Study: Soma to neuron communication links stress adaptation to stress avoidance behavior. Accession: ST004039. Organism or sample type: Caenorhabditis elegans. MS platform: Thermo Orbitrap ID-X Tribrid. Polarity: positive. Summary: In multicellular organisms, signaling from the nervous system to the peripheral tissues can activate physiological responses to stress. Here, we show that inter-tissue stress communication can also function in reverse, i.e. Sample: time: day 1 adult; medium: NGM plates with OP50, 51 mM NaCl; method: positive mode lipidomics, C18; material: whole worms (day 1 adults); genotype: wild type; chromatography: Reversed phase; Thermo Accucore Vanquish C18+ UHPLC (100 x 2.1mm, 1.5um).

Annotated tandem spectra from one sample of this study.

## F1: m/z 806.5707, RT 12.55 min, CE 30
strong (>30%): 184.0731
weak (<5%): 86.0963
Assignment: [M+H]+ of PC 38:6, C46H80NO8P.
Annotated peaks: 184.0731 C5H15NO4P+

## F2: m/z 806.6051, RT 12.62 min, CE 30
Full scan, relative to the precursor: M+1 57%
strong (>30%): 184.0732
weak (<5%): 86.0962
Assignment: Composition C47H85NO7P+; not identified further. Class: Glycerophospholipids.
Annotated peaks: 184.0732 C5H15NO4P+

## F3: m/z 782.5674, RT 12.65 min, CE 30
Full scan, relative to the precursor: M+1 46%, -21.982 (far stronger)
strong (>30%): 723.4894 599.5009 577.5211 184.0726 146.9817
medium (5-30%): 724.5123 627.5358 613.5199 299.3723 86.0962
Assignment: Composition C42H82NNaO8P+; not identified further. Class: Glycerophospholipids.
Annotated peaks: 577.5211 C40H67NO+• | 146.9817 C2H5NaO4P+ | 86.0962 C5H12N+

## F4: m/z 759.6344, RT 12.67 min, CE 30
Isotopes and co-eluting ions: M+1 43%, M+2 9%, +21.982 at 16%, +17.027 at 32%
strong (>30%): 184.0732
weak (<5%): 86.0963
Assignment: C43H88N2O6P+; most likely C43H87N2O6P as [M+H]+. No structure assigned. Class: Sphingolipids.
Annotated peaks: 184.0732 C5H15NO4P+

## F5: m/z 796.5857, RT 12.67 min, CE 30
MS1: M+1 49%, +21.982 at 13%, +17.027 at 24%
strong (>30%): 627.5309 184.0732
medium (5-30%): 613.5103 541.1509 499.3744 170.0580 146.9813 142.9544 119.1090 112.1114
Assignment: No annotation.

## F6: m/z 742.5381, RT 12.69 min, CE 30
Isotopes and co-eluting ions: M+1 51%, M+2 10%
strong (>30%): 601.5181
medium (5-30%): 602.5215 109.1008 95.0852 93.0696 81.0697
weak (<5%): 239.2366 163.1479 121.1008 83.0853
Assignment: Fragments are those of a phosphatidylethanolamine. Mass fits PE 36:3, C41H76NO8P, as [M+H]+. Only the total of carbons and double bonds is known.
Annotated peaks: 601.5181 C39H69O4+ | 239.2366 C16H31O+ | 163.1479 C12H19+ | 121.1008 C9H13+ | 109.1008 C8H13+ | 95.0852 C7H11+ | 93.0696 C7H9+ | 81.0697 C6H9+

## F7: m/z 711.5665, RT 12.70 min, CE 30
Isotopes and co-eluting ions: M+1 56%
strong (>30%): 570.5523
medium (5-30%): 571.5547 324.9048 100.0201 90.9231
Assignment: Not annotated.

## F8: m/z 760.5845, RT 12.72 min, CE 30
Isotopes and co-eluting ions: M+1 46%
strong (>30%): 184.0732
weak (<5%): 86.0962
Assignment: C42H83NO8P+; most likely C42H82NO8P as [M+H]+. No structure assigned. Class: Glycerophospholipids.
Annotated peaks: 184.0732 C5H15NO4P+

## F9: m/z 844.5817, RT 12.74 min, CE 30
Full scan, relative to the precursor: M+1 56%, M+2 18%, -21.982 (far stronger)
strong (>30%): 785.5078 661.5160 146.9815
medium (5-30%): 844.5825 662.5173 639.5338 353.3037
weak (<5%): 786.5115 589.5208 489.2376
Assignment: C47H84NNaO8P+; most likely C47H84NO8P as [M+Na]+. No structure assigned. Class: Glycerophospholipids.
Annotated peaks: 844.5825 C47H84NNaO8P+ (precursor) | 785.5078 C44H75NaO8P+ (loss of C3H9N) | 639.5338 C42H71O4+ | 353.3037 C22H41O3+ | 146.9815 C2H5NaO4P+

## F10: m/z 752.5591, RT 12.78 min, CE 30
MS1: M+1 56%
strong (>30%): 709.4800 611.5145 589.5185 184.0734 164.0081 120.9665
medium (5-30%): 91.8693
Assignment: The ion is best explained as C43H79NO7P+.
Annotated peaks: 611.5145 C37H72O4P+ | 589.5185 C38H69O4+ | 184.0734 C5H15NO4P+

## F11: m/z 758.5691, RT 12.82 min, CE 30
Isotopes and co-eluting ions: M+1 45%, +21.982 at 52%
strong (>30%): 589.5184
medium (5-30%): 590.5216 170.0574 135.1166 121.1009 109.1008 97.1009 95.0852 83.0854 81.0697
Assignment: C42H81NO8P+; most likely C42H80NO8P as [M+H]+. No structure assigned. Class: Glycerophospholipids.
Chance of each structure for C42H80NO8P [M+H]+: CCCCCCCC=CCCCCCCCC(=O)OCC(COP(=O)(O)OCCN(C)C)OC(=O)CCCCCCCC=CCCCCCCCC (in silico), p=0.08 | PE-NMe2(20:2(11Z,14Z)/15:0), CCCCCC=CCC=CCCCCCCCCCC(=O)OCC(COP(=O)(O)OCCN(C)C)OC(=O)CCCCCCCCCCCCCC, p=0.04 | CCCCCCCC=CCCCCCCCC(=O)OC(COC(=O)CCCCCCCC=CCCCCCCCC)COP(=O)(O)OCCN(C)C (in silico), p=0.03 | not listed, p=0.85
Annotated peaks: 589.5184 C38H69O4+ | 170.0574 C4H13NO4P+ | 135.1166 C10H15+ | 121.1009 C9H13+ | 109.1008 C8H13+ | 97.1009 C7H13+ | 95.0852 C7H11+ | 83.0854 C6H11+ | 81.0697 C6H9+

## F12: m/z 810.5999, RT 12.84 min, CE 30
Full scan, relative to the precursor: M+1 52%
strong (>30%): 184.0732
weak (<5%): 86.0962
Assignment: C46H85NO8P+; most likely C46H84NO8P as [M+H]+. No structure assigned. Class: Glycerophospholipids.
Annotated peaks: 184.0732 C5H15NO4P+

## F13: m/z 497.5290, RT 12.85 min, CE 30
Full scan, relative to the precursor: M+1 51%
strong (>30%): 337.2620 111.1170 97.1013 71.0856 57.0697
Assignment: Formula C33H68O2 ([M+H]+), rings plus double bonds: 0. No structure assigned.
Annotated peaks: 111.1170 C8H15+ | 97.1013 C7H13+ | 71.0856 C5H11+ | 57.0697 C4H9+

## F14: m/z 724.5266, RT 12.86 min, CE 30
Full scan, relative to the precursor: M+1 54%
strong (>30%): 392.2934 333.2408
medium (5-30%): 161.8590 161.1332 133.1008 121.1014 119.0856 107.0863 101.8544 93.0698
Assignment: Composition C41H75NO7P+; not identified further. Class: Glycerophospholipids.
Annotated peaks: 392.2934 C27H38NO+ | 333.2408 C21H33O3+ | 133.1008 C10H13+ | 121.1014 C9H13+ | 119.0856 C9H11+ | 107.0863 C8H11+ | 93.0698 C7H9+

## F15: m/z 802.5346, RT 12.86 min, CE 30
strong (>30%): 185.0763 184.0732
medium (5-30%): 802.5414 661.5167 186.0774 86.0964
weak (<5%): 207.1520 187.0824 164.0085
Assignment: Composition C44H78NNaO8P+; not identified further. Class: Glycerophospholipids. Another ion of the same compound would help confirm this.
Annotated peaks: 802.5414 C44H78NNaO8P+ (precursor) | 86.0964 C5H12N+

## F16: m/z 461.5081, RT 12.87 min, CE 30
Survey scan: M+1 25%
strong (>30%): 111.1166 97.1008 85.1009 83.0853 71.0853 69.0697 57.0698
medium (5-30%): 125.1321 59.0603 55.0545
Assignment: Level 4: C33H65+.
Annotated peaks: 125.1321 C9H17+ | 111.1166 C8H15+ | 97.1008 C7H13+ | 85.1009 C6H13+ | 83.0853 C6H11+ | 71.0853 C5H11+ | 69.0697 C5H9+ | 57.0698 C4H9+ | 55.0545 C4H7+

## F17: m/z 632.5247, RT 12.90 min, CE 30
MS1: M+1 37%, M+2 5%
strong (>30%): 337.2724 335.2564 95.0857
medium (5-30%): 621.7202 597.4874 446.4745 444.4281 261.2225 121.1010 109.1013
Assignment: Composition C39H70NO5+; not identified further. Class: Glycerolipids.
Annotated peaks: 597.4874 C39H65O4+ (loss of H2O + NH3) | 337.2724 C21H37O3+ | 335.2564 C21H35O3+ | 121.1010 C9H13+ | 109.1013 C8H13+ | 95.0857 C7H11+

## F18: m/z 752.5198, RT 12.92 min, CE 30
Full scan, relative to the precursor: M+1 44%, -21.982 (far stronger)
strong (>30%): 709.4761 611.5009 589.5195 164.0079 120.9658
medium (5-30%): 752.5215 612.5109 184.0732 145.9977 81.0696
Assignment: Composition C40H76NNaO8P+; not identified further. Class: Glycerophospholipids.
Annotated peaks: 752.5215 C40H76NNaO8P+ (precursor) | 709.4761 C38H71NaO8P+ (loss of C2H5N) | 612.5109 C36H71NO4P+ | 589.5195 C38H69O4+ | 164.0079 C2H8NNaO4P+ | 145.9977 C2H6NNaO3P+ | 81.0696 C6H9+

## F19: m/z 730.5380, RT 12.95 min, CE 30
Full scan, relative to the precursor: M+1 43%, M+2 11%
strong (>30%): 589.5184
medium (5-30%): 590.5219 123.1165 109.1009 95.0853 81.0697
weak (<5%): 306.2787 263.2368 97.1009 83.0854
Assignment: Fragments are those of a phosphatidylethanolamine. Mass fits PE 35:2, C40H76NO8P, as [M+H]+. Only the total of carbons and double bonds is known.
Annotated peaks: 589.5184 C38H69O4+ | 263.2368 C18H31O+ | 123.1165 C9H15+ | 109.1009 C8H13+ | 97.1009 C7H13+ | 95.0853 C7H11+ | 83.0854 C6H11+ | 81.0697 C6H9+

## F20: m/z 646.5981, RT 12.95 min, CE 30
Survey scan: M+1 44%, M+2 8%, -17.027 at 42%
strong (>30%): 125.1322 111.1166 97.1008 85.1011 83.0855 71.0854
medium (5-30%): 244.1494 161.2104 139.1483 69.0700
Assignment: Tentative composition C38H80NO6+. Another ion of the same compound would help confirm this.
Annotated peaks: 139.1483 C10H19+ | 125.1322 C9H17+ | 111.1166 C8H15+ | 97.1008 C7H13+ | 85.1011 C6H13+ | 83.0855 C6H11+ | 71.0854 C5H11+ | 69.0700 C5H9+

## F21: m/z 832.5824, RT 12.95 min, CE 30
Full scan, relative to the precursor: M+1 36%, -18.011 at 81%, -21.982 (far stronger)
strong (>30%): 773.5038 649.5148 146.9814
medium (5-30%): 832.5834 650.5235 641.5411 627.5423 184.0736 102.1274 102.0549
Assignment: C46H84NNaO8P+; most likely C46H84NO8P as [M+Na]+. No structure assigned. Class: Glycerophospholipids.
Annotated peaks: 832.5834 C46H84NNaO8P+ (precursor) | 650.5235 C37H74NNaO4P+ | 146.9814 C2H5NaO4P+ | 102.1274 C6H16N+ | 102.0549 C4H8NO2+

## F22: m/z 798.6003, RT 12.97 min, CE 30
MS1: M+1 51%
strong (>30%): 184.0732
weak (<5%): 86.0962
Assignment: Tentative composition C45H85NO8P+.
Annotated peaks: 184.0732 C5H15NO4P+

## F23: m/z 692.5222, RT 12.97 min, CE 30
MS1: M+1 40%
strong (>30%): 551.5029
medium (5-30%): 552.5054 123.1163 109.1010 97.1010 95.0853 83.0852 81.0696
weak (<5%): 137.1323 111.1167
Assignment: PE 32:0, C37H74NO8P, [M+H]+; phosphatidylethanolamine by its class-specific fragments.
Annotated peaks: 551.5029 C35H67O4+ | 137.1323 C10H17+ | 123.1163 C9H15+ | 109.1010 C8H13+ | 97.1010 C7H13+ | 95.0853 C7H11+ | 83.0852 C6H11+ | 81.0696 C6H9+

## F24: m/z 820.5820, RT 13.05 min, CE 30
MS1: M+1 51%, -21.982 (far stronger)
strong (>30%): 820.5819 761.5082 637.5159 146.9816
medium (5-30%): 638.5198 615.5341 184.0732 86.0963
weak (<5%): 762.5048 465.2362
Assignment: Tentative composition C45H84NNaO8P+.
Annotated peaks: 820.5819 C45H84NNaO8P+ (precursor) | 761.5082 C42H75NaO8P+ (loss of C3H9N) | 615.5341 C40H71O4+ | 465.2362 C23H39NaO6P+ | 146.9816 C2H5NaO4P+ | 86.0963 C5H12N+

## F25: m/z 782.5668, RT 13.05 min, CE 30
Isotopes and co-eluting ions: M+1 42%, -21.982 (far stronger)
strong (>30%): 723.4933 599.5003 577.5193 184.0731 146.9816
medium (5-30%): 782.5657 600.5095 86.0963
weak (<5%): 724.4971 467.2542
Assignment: [M+Na]+ of PC 34:1, C42H82NO8P.
Annotated peaks: 782.5657 C42H82NNaO8P+ (precursor) | 723.4933 C39H73NaO8P+ (loss of C3H9N) | 577.5193 C37H69O4+ | 146.9816 C2H5NaO4P+ | 86.0963 C5H12N+

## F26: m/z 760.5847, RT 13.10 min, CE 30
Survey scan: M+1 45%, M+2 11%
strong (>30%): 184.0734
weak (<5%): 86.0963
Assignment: C42H83NO8P+; most likely C42H82NO8P as [M+H]+. No structure assigned. Class: Glycerophospholipids.
Annotated peaks: 184.0734 C5H15NO4P+

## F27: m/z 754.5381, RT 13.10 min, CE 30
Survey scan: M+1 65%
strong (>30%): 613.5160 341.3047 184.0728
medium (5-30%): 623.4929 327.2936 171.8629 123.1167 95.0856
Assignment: Composition C42H77NO8P+; not identified further. Class: Glycerophospholipids.
Annotated peaks: 613.5160 C40H69O4+ | 341.3047 C21H41O3+ | 184.0728 C5H15NO4P+ | 123.1167 C9H15+ | 95.0856 C7H11+

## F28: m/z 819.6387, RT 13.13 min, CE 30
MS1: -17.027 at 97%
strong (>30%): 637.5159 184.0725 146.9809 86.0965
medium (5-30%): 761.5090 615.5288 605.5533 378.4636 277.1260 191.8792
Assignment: Not annotated.

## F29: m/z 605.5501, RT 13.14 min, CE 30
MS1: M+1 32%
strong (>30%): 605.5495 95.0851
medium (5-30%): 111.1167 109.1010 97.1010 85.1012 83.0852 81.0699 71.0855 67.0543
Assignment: Composition C39H73O4+; not identified further. Class: Glycerolipids.
Annotated peaks: 605.5495 C39H73O4+ (precursor) | 111.1167 C8H15+ | 109.1010 C8H13+ | 97.1010 C7H13+ | 95.0851 C7H11+ | 85.1012 C6H13+ | 83.0852 C6H11+ | 81.0699 C6H9+ | 71.0855 C5H11+ | 67.0543 C5H7+

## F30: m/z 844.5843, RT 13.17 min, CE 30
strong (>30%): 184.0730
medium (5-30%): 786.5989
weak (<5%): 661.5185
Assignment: The ion is best explained as C49H83NO8P+.
Annotated peaks: 184.0730 C5H15NO4P+

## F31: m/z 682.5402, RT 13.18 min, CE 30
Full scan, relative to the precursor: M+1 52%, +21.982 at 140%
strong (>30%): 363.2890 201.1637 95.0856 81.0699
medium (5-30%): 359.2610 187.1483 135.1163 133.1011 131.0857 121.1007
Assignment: Composition C43H72NO5+; not identified further. Class: Glycerolipids.
Annotated peaks: 363.2890 C23H39O3+ | 359.2610 C26H33N+• | 201.1637 C15H21+ | 187.1483 C14H19+ | 135.1163 C10H15+ | 133.1011 C10H13+ | 131.0857 C10H11+ | 121.1007 C9H13+ | 95.0856 C7H11+ | 81.0699 C6H9+

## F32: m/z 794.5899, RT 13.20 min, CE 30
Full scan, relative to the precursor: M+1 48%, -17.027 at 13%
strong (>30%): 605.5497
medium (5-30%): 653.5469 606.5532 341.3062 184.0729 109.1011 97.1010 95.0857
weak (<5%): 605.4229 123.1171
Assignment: Level 3: PG 36:1 | C42H81O10P | [M+NH4]+.
Annotated peaks: 653.5469 C36H78O7P+ | 605.5497 C39H73O4+ | 109.1011 C8H13+ | 97.1010 C7H13+ | 95.0857 C7H11+

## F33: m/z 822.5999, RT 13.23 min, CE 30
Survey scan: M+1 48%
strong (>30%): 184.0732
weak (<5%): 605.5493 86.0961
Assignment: Composition C47H85NO8P+; not identified further. Class: Glycerophospholipids.
Annotated peaks: 184.0732 C5H15NO4P+

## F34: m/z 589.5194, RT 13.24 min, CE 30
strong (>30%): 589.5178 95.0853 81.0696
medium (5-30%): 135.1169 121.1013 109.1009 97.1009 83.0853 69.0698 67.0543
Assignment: Composition C38H69O4+; not identified further. Class: Glycerolipids.
Annotated peaks: 589.5178 C38H69O4+ (precursor) | 135.1169 C10H15+ | 121.1013 C9H13+ | 109.1009 C8H13+ | 97.1009 C7H13+ | 95.0853 C7H11+ | 83.0853 C6H11+ | 81.0696 C6H9+ | 69.0698 C5H9+ | 67.0543 C5H7+

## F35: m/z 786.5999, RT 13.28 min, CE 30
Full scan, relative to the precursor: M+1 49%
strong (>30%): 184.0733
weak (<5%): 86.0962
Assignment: Composition C44H85NO8P+; not identified further. Class: Glycerophospholipids.
Annotated peaks: 184.0733 C5H15NO4P+

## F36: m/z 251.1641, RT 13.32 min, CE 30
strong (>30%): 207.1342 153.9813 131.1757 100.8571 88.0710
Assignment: No annotation.

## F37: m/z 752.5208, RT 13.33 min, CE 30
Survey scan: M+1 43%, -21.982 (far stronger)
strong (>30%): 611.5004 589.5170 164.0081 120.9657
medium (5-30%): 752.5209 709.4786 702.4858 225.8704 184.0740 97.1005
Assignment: Composition C40H76NNaO8P+; not identified further. Class: Glycerophospholipids.
Annotated peaks: 752.5209 C40H76NNaO8P+ (precursor) | 164.0081 C2H8NNaO4P+ | 97.1005 C7H13+

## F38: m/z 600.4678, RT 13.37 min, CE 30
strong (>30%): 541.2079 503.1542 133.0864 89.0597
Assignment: [M+NH4]+ of C30H62O10: Polidocanol, CCCCCCCCCCCCOCCOCCOCCOCCOCCOCCOCCOCCOCCO, or an isomer much like it. Class: Organooxygen compounds.
Chance of each structure for C30H62O10 [M+NH4]+: Polidocanol, CCCCCCCCCCCCOCCOCCOCCOCCOCCOCCOCCOCCOCCO, p=0.49 | CCCCCCOCCOCCOCCOCCOCCOCCOCCOCCOCCOCCCCCC, p=0.10 | CCCCCCCOCCOCCOCCOCCOCCOCCOCCOCCOCCOCCCCC, p=0.08 | CCCCCCCCOCCOCCOCCOCCOCCOCCOCCOCCOCCOCCCC, p=0.03 | not listed, p=0.30
Annotated peaks: 133.0864 C6H13O3+ | 89.0597 C4H9O2+
